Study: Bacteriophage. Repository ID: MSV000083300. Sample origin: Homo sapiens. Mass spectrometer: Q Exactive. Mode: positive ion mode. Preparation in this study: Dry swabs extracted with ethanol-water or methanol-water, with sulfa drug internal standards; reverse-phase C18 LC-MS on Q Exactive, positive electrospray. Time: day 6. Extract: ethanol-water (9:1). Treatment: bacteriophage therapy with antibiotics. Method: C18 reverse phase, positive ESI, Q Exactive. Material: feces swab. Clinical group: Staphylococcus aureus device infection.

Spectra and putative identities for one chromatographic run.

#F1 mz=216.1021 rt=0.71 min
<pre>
121.065 = 100 C8H9O+
216.102 = 36 C13H14NO2+ precursor
96.045 = 25 C5H6NO+
157.027 = 13
93.070 = 4
198.113 = 3
125.070 = 2
</pre>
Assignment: Ion C13H14NO2+, likely [M+H]+ of C13H13NO2; structure open.

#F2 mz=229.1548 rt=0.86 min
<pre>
116.071 = 100 C5H10NO2+
86.097 = 58 C5H12N+
181.092 = 47
172.086 = 15
70.066 = 15 C4H8N+
229.156 = 12 C11H21N2O3+ precursor
222.074 = 10
84.081 = 8 C5H10N+
141.102 = 7 C7H13N2O+
205.074 = 7
126.037 = 6
211.110 = 6
206.082 = 6
220.097 = 5
</pre>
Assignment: Ion C11H21N2O3+, likely [M+H]+ of C11H20N2O3; structure open.
Candidates for C11H20N2O3 [M+H]+, with the chance of each: H-Ile-Pro-OH, CCC(C)C(N)C(=O)N1CCCC1C(=O)O: 31%; Leucylproline, CC(C)CC(N)C(=O)N1CCCC1C(=O)O: 8%; none of these: 61%

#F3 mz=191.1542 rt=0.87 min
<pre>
191.155 = 100 C12H19N2+ precursor
84.081 = 32 C5H10N+
122.096 = 14 C8H12N+
174.128 = 5 C12H16N+
149.060 = 5
62.982 = 4
149.097 = 4
133.101 = 4 C10H13+
131.086 = 4 C10H11+
108.081 = 3 C7H10N+
163.075 = 3
56.965 = 3
110.097 = 3 C7H12N+
167.979 = 3
</pre>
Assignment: Ion formula C12H19N2+; adduct and structure open.

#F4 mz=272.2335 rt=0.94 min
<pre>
272.234 = 100 C14H30N3O2+ precursor
114.092 = 77 C6H12NO+
128.107 = 57 C7H14NO+
142.123 = 7 C8H16NO+
100.076 = 4 C5H10NO+
172.061 = 3
86.060 = 2
72.081 = 2
198.799 = 2
254.224 = 2
262.253 = 2
183.161 = 2
82.894 = 2
</pre>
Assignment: Ion formula C14H30N3O2+; adduct and structure open.

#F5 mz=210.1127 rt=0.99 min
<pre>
210.113 = 100 C11H16NO3+ precursor
62.061 = 100 C2H8NO+
107.049 = 79 C7H7O+
96.045 = 58 C5H6NO+
186.965 = 15
164.070 = 10 C9H10NO2+
192.102 = 9 C11H14NO2+
187.027 = 8
140.034 = 8 C6H6NO3+
121.065 = 6 C8H9O+
164.107 = 6 C10H14NO+
87.044 = 6 C4H7O2+
193.085 = 5 C11H13O3+
124.084 = 5
</pre>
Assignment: Ion C11H16NO3+, likely [M+H]+ of C11H15NO3; structure open.
Candidates for C11H15NO3 [M+H]+, with the chance of each: N-(2-hydroxyethyl)-3-(4-hydroxyphenyl)propanamide, O=C(CCc1ccc(O)cc1)NCCO: 18%; NCCOC(=O)CCc1ccccc1O: 11%; NCCOC(=O)CCc1ccc(O)cc1 (in silico): 9%; none of these: 62%

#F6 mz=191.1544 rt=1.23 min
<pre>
191.155 = 100 C12H19N2+ precursor
84.081 = 40 C5H10N+
122.097 = 25 C8H12N+
163.059 = 9
148.112 = 8 C10H14N+
149.060 = 8
174.128 = 7 C12H16N+
94.065 = 3 C6H8N+
145.101 = 3 C11H13+
147.045 = 3
56.965 = 3
163.075 = 3
117.070 = 2 C9H9+
149.098 = 2
</pre>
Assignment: Ion formula C12H19N2+; adduct and structure open.

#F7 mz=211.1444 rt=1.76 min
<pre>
211.145 = 100 C11H19N2O2+ precursor
193.134 = 96 C11H17N2O+
99.044 = 33 C5H7O2+
169.123 = 10 C10H17O2+
95.049 = 9 C6H7O+
165.139 = 9 C10H17N2+
109.065 = 8 C7H9O+
135.081 = 5 C9H11O+
71.050 = 4 C4H7O+
193.085 = 4
153.091 = 3
133.102 = 3
151.112 = 3
165.103 = 2
</pre>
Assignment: Ion C11H19N2O2+, likely [M+H]+ of C11H18N2O2; structure open.
Candidates for C11H18N2O2 [M+H]+, with the chance of each: 8-(1H-imidazol-5-yl)octanoic acid, O=C(O)CCCCCCCc1cnc[nH]1: 49%; none of these: 51%

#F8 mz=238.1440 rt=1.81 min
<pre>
90.092 = 100 C4H12NO+
107.049 = 62 C7H7O+
238.144 = 39 C13H20NO3+ precursor
72.081 = 34 C4H10N+
73.065 = 20 C4H9O+
220.134 = 20 C13H18NO2+
121.065 = 7 C8H9O+
55.055 = 6 C4H7+
149.060 = 4
</pre>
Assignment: Ion C13H20NO3+, likely [M+H]+ of C13H19NO3; structure open.
Candidates for C13H19NO3 [M+H]+, with the chance of each: N-(4-hydroxybutyl)-3-(2-hydroxyphenyl)propanamide, O=C(CCc1ccccc1O)NCCCCO: 31%; CC(C)(CO)NC(=O)CCc1ccccc1O: 6%; none of these: 63%

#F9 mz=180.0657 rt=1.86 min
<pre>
94.065 = 100 C6H8N+
180.066 = 52 C9H10NO3+ precursor
136.076 = 15 C8H10NO+
162.055 = 13 C9H8NO2+
138.055 = 12 C7H8NO2+
174.985 = 3
95.049 = 2
</pre>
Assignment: Neutral formula C9H9NO3 ([M+H]+); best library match 4-Acetamidobenzoic acid, SMILES CC(=O)Nc1ccc(C(=O)O)cc1.

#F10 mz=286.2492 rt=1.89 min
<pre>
128.107 = 100 C7H14NO+
286.250 = 88 C15H32N3O2+ precursor
142.123 = 8 C8H16NO+
114.092 = 3
100.076 = 3
72.081 = 3
199.181 = 2
268.237 = 2
</pre>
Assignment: Ion C15H32N3O2+, likely [M+H]+ of C15H31N3O2; structure open.
Candidates for C15H31N3O2 [M+H]+, with the chance of each: CCCC(=O)NCCCCNCCCNC(=O)CCC (in silico): 9%; CC(C)C(=O)NCCCCNCCCNC(=O)C(C)C (in silico): 6%; none of these: 85%

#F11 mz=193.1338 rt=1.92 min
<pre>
135.081 = 100 C9H11O+
133.065 = 51 C9H9O+
193.136 = 49 C11H17N2O+ precursor
133.101 = 29 C10H13+
59.050 = 15 C3H7O+
175.112 = 14
93.070 = 13 C7H9+
147.081 = 13 C10H11O+
107.050 = 9 C7H7O+
151.112 = 9 C10H15O+
107.086 = 9 C8H11+
105.070 = 8 C8H9+
165.139 = 8 C10H17N2+
175.076 = 7
</pre>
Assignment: Ion formula C11H17N2O+; adduct and structure open.

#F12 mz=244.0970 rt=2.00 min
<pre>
244.097 = 100 C14H14NO3+ precursor
131.049 = 48 C9H7O+
96.045 = 46 C5H6NO+
107.049 = 29 C7H7O+
103.055 = 25 C8H7+
234.096 = 6
198.056 = 4 C12H8NO2+
95.131 = 4
68.926 = 4
</pre>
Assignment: Ion formula C14H14NO3+; adduct and structure open.
Candidates for C14H14NO3 [M]+, with the chance of each: 2-(3-hydroxypyridin-1-ium-1-yl)-3-phenylpropanoate, O=C(O)C(Cc1ccccc1)[n+]1cccc(O)c1: 30%; none of these: 70%

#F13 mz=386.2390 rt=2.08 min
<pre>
103.039 = 100 C4H7O3+
89.060 = 75 C4H9O2+
341.181 = 72 C14H29O9+
133.086 = 62 C6H13O3+
87.044 = 27 C4H7O2+
147.065 = 16 C6H11O4+
131.070 = 16 C6H11O3+
323.171 = 14 C14H27O8+
175.096 = 14 C8H15O4+
235.118 = 14
177.112 = 13 C8H17O4+
191.092 = 11 C8H15O5+
207.124 = 10
283.085 = 9
</pre>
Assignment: Ion C16H36NO9+, likely [M+NH4]+ of C16H32O9; structure open.
Candidates for C16H32O9 [M+NH4]+, with the chance of each: CCOC(=O)COCCOCCOCCOCCOCCOCCO: 14%; none of these: 86%

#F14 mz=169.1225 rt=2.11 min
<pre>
99.044 = 100 C5H7O2+
71.050 = 23 C4H7O+
141.055 = 22
169.122 = 13 C10H17O2+ precursor
123.081 = 12 C8H11O+
151.076 = 7
109.029 = 6
109.065 = 6 C7H9O+
95.086 = 6 C7H11+
111.081 = 6 C7H11O+
125.060 = 5 C7H9O2+
126.031 = 4
111.044 = 4 C6H7O2+
81.070 = 4 C6H9+
</pre>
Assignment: Ion formula C10H17O2+; adduct and structure open.

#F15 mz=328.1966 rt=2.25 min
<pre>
89.060 = 100 C4H9O2+
73.029 = 63 C3H5O2+
133.086 = 51 C6H13O3+
283.176 = 46 C12H27O7+
177.112 = 13 C8H17O4+
311.170 = 8 C13H27O8+
195.122 = 7 C8H19O5+
70.066 = 6
145.027 = 4
245.219 = 4
80.994 = 4
51.054 = 3
</pre>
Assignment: Ion formula C13H30NO8+; adduct and structure open. Class: Carboxylic acids and derivatives.

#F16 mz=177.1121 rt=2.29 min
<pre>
89.060 = 100 C4H9O2+
131.086 = 17
159.081 = 14
149.096 = 14
159.117 = 11
121.065 = 11
91.054 = 10 C7H7+
117.070 = 10
107.086 = 10
93.070 = 9 C7H9+
105.070 = 8 C8H9+
149.060 = 8
135.081 = 7
95.049 = 6 C6H7O+
</pre>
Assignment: Ion formula C8H17O4+; adduct and structure open. Possibly formed in the source.

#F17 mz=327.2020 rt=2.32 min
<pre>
89.060 = 100 C4H9O2+ (*CCOCCO)
133.086 = 48 C6H13O3+ (*CCOCCOCCO)
177.113 = 8 C8H17O4+ (*CCOCCOCCOCCO)
309.174 = 4
295.164 = 3
87.044 = 3
285.074 = 2
107.070 = 2
</pre>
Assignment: heptaethylene glycol, OCCOCCOCCOCCOCCOCCOCCO; C14H30O8, [M+H]+. No standard was run.
Candidates for C14H30O8 [M+H]+, with the chance of each: heptaethylene glycol, OCCOCCOCCOCCOCCOCCOCCO: 97%; none of these: 3%

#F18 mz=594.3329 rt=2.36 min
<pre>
89.060 = 100 C4H9O2+
133.086 = 75 C6H13O3+
415.255 = 28 C18H39O10+
177.112 = 24 C8H17O4+
353.423 = 7
283.145 = 6
405.100 = 6
84.958 = 6
</pre>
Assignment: Ion C24H52NO15+, likely [M+NH4]+ of C24H48O15; structure open. Class: Organooxygen compounds.
Candidates for C24H48O15 [M+NH4]+, with the chance of each: OCCOCCOCCOCCOCCOCCOCCOCCOCCOC1OC(CO)C(O)C(O)C1O (in silico): 21%; none of these: 79%

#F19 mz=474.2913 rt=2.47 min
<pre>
103.039 = 100 C4H7O3+
89.060 = 82 C4H9O2+
133.086 = 61 C6H13O3+
87.044 = 43 C4H7O2+
429.234 = 25 C18H37O11+
177.112 = 21 C8H17O4+
131.071 = 18 C6H11O3+
147.065 = 17 C6H11O4+
474.290 = 13 C20H44NO11+ precursor
235.118 = 9 C10H19O6+
175.097 = 9 C8H15O4+
191.092 = 7 C8H15O5+
207.123 = 7 C9H19O5+
221.139 = 5 C10H21O5+
</pre>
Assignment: Ion C20H44NO11+, likely [M+NH4]+ of C20H40O11; structure open.
Candidates for C20H40O11 [M+NH4]+, with the chance of each: CCOC(=O)COCCOCCOCCOCCOCCOCCOCCOCCO (in silico): 19%; none of these: 81%

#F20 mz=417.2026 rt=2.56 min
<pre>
236.129 = 100 C13H18NO3+
253.155 = 81 C13H21N2O3+
72.081 = 40 C4H10N+
417.204 = 29 C22H29N2O6+ precursor
123.044 = 24 C7H7O2+
165.055 = 22 C9H9O3+
89.060 = 6
235.144 = 4
133.086 = 3
</pre>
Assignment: Ion C22H29N2O6+, likely [M+H]+ of C22H28N2O6; structure open.
Candidates for C22H28N2O6 [M+H]+, with the chance of each: O=C(CCc1ccc(O)c(O)c1)NCCCCNC(=O)CCc1ccc(O)c(O)c1 (in silico): 20%; O=C(CCc1ccc(O)cc1O)NCCCCNC(=O)CCc1ccc(O)cc1O: 4%; none of these: 76%

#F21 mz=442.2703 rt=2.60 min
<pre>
206.118 = 100 C12H16NO2+
442.271 = 60 C25H36N3O4+ precursor
72.081 = 40 C4H10N+
205.134 = 15 C12H17N2O+
107.049 = 13 C7H7O+
277.192 = 8 C16H25N2O2+
276.208 = 8 C16H26N3O+
220.134 = 7 C13H18NO2+
425.244 = 6 C25H33N2O4+
149.060 = 5 C9H9O2+
294.218 = 5 C16H28N3O2+
112.112 = 4
223.145 = 3
</pre>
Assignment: Ion C25H36N3O4+, likely [M+H]+ of C25H35N3O4; structure open.
Candidates for C25H35N3O4 [M+H]+, with the chance of each: NCCCCN(CCCNC(=O)CCc1ccc(O)cc1)C(=O)CCc1ccc(O)cc1 (in silico): 17%; O=C(CCc1ccc(O)cc1)NCCCCNCCCNC(=O)CCc1ccc(O)cc1 (in silico): 3%; none of these: 80%

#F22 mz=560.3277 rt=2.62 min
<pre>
89.060 = 100 C4H9O2+
133.086 = 61 C6H13O3+
99.044 = 36 C5H7O2+
87.044 = 34 C4H7O2+
111.044 = 22 C6H7O2+
155.071 = 22 C8H11O3+
69.034 = 15 C4H5O+
543.302 = 14 C24H47O13+
83.050 = 11 C5H7O+
177.113 = 11 C8H17O4+
173.081 = 10 C8H13O4+
125.060 = 10 C7H9O2+
113.060 = 7 C6H9O2+
73.029 = 5 C3H5O2+
</pre>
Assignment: Ion C24H50NO13+, likely [M+NH4]+ of C24H46O13; structure open.

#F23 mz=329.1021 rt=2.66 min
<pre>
243.066 = 100 C14H11O4+
265.086 = 32 C17H13O3+
283.097 = 28 C17H15O4+
237.092 = 14 C16H13O2+
293.082 = 8 C18H13O4+
269.081 = 7 C16H13O4+
311.091 = 6 C18H15O5+
247.076 = 6 C17H11O2+
219.081 = 6 C16H11O+
329.104 = 5 C18H17O6+ precursor
251.070 = 5 C16H11O3+
255.066 = 3
197.061 = 2
191.086 = 2
</pre>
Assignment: Ion C18H17O6+, likely [M+H]+ of C18H16O6; structure open.

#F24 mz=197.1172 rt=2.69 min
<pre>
179.107 = 100 C11H15O2+
197.117 = 87 C11H17O3+ precursor
135.117 = 52 C10H15+
133.101 = 35 C10H13+
107.086 = 31 C8H11+
161.096 = 29 C11H13O+
151.112 = 11 C10H15O+
93.070 = 10 C7H9+
137.096 = 9 C9H13O+
119.086 = 7 C9H11+
109.102 = 7 C8H13+
137.060 = 6 C8H9O2+
105.070 = 5 C8H9+
109.065 = 4 C7H9O+
</pre>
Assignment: Putatively Loliolide (C11H16O3, [M+H]+): CC1(C)CC(O)CC2(C)OC(=O)C=C12

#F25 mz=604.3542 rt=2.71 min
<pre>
89.060 = 100 C4H9O2+
133.086 = 55 C6H13O3+
87.044 = 34 C4H7O2+
99.044 = 30 C5H7O2+
111.044 = 27 C6H7O2+
155.071 = 17 C8H11O3+
69.034 = 11 C4H5O+
305.158 = 9
131.071 = 9 C6H11O3+
177.112 = 8 C8H17O4+
125.060 = 7 C7H9O2+
239.150 = 7
173.081 = 7 C8H13O4+
212.161 = 6
</pre>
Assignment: Ion C26H54NO14+, likely [M+NH4]+ of C26H50O14; structure open.

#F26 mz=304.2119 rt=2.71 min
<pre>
85.029 = 100 C4H5O2+
304.213 = 70 C15H30NO5+ precursor
145.050 = 12 C6H9O4+
60.081 = 12 C3H10N+
125.096 = 7 C8H13O+
245.139 = 5 C12H21O5+
103.039 = 5 C4H7O3+
144.102 = 3
97.101 = 3
227.129 = 3
</pre>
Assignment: Lipid: CAR 8:0;O (C15H29NO5, [M+H]+).

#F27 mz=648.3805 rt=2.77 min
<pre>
89.060 = 100 C4H9O2+
133.086 = 57 C6H13O3+
155.070 = 39 C8H11O3+
87.044 = 37 C4H7O2+
99.044 = 30 C5H7O2+
111.044 = 29 C6H7O2+
173.081 = 24 C8H13O4+
177.112 = 14 C8H17O4+
69.034 = 12 C4H5O+
97.029 = 12 C5H5O2+
81.034 = 9 C5H5O+
131.070 = 8 C6H11O3+
205.108 = 8 C9H17O5+
83.049 = 7 C5H7O+
</pre>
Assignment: Ion C28H58NO15+, likely [M+NH4]+ of C28H54O15; structure open.
Candidates for C28H54O15 [M+NH4]+, with the chance of each: OCCOCCOCCOCCOCCOCCOC1COC2C(OCCOCCOCCOCCOCCO)COC12 (in silico): 14%; none of these: 86%

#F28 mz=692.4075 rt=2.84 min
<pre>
89.060 = 100 C4H9O2+
133.086 = 55 C6H13O3+
87.044 = 33 C4H7O2+
99.044 = 27 C5H7O2+
155.071 = 25 C8H11O3+
111.044 = 15 C6H7O2+
69.034 = 12 C4H5O+
177.113 = 12 C8H17O4+
173.080 = 11 C8H13O4+
125.061 = 8 C7H9O2+
488.737 = 7
389.249 = 7
83.050 = 6 C5H7O+
163.036 = 6
</pre>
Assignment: Ion C30H62NO16+, likely [M+NH4]+ of C30H58O16; structure open.

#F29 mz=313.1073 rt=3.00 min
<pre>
149.060 = 100 C9H9O2+
313.107 = 79 C18H17O5+ precursor
277.086 = 53 C18H13O3+
123.044 = 41 C7H7O2+
295.097 = 40 C18H15O4+
131.049 = 37 C9H7O+
249.091 = 24 C17H13O2+
165.055 = 14 C9H9O3+
151.039 = 13 C8H7O3+
231.080 = 11 C17H11O+
259.075 = 10 C18H11O2+
147.044 = 8 C9H7O2+
135.044 = 8 C8H7O2+
163.040 = 7 C9H7O3+
</pre>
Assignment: Ion formula C18H17O5+; adduct and structure open.

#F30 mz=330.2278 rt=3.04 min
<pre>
85.029 = 100 C4H5O2+
330.228 = 55 C17H32NO5+ precursor
253.144 = 15 C14H21O4+
123.117 = 12 C9H15+
109.101 = 8 C8H13+
81.070 = 8 C6H9+
151.112 = 6 C10H15O+
60.081 = 6 C3H10N+
157.050 = 6 C7H9O4+
141.127 = 5 C9H17O+
67.055 = 4 C5H7+
144.102 = 4
177.055 = 3
169.123 = 3
</pre>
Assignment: Level 3: CAR 10:1;O | C17H31NO5 | [M+H]+.

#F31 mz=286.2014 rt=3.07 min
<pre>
85.029 = 100 C4H5O2+
286.202 = 41 C15H28NO4+ precursor
227.128 = 12 C12H19O4+
60.081 = 10 C3H10N+
97.101 = 5 C7H13+
144.102 = 2
125.096 = 2
</pre>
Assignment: Ion formula C15H28NO4+; adduct and structure open.

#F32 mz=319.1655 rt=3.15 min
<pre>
166.086 = 100 C9H12NO2+
148.076 = 95 C9H10NO+
194.081 = 58 C10H12NO3+
273.160 = 29 C16H21N2O2+
301.155 = 17 C17H21N2O3+
231.149 = 5 C14H19N2O+
291.171 = 5 C16H23N2O3+
124.076 = 5 C7H10NO+
176.071 = 4 C10H10NO2+
319.162 = 4
259.145 = 4
149.084 = 3
135.068 = 2
134.060 = 2
</pre>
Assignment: Ion C17H23N2O4+, likely [M+H]+ of C17H22N2O4; structure open.

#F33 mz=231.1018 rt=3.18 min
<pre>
137.060 = 100 C8H9O2+
121.065 = 60 C8H9O+
107.049 = 47 C7H7O+
231.102 = 19 C14H15O3+ precursor
125.060 = 7 C7H9O2+
109.065 = 5 C7H9O+
123.044 = 3
93.070 = 3
91.054 = 2
81.070 = 2
</pre>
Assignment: Ion formula C14H15O3+; adduct and structure open.
